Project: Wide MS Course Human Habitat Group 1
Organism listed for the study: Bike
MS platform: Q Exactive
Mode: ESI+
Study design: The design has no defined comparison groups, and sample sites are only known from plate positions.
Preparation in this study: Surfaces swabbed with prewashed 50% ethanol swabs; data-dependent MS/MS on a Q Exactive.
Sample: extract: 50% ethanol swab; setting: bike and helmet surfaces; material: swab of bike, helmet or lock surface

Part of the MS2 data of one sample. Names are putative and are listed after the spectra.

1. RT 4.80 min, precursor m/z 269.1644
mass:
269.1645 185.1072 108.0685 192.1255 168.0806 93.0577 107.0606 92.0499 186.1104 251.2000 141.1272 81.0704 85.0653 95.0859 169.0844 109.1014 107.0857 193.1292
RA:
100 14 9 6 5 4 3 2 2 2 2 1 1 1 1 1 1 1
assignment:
[C17H21N2O+ precursor] [C12H13N2+] [C6H8N2+•] [C11H16N2O+•] [C12H10N+] [C6H7N+•] [C6H7N2+] [C6H6N+] - - [C9H17O+] [C6H9+] [C5H9O+] [C7H11+] - [C8H13+] [C8H11+] -
2. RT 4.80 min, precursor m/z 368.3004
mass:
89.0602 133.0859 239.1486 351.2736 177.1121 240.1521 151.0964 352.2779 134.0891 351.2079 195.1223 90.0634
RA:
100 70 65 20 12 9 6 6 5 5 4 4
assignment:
[C4H9O2+] [C6H13O3+] [C10H23O6+] [C18H39O6+] [C8H17O4+] - [C6H15O4+] - - - [C8H19O5+] -
3. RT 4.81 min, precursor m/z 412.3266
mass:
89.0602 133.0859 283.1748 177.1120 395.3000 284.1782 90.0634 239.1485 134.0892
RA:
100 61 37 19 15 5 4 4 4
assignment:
[C4H9O2+] [C6H13O3+] [C12H27O7+] [C8H17O4+] [C20H43O7+] - - [C10H23O6+] -

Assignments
1 (269.1644): C17H21N2O+; most likely C17H20N2O as [M+H]+. No structure assigned. Class: Benzene and substituted derivatives.
2 (368.3004): C18H42NO6+; most likely C18H38O6 as [M+NH4]+. No structure assigned.
Candidates for C18H38O6 [M+NH4]+, with the chance of each: 3,6,9,12,15-Pentaoxatricosan-1-ol, CCCCCCCCOCCOCCOCCOCCOCCO 36% | something else 64%
3 (412.3266): C20H46NO7+; most likely C20H42O7 as [M+NH4]+. No structure assigned.
Candidates for C20H42O7 [M+NH4]+, with the chance of each: CCCCCCCCOCCOCCOCCOCCOCCOCCO 38% | CCCCC(CC)COCCOCCOCCOCCOCCOCCO 4% | something else 58%
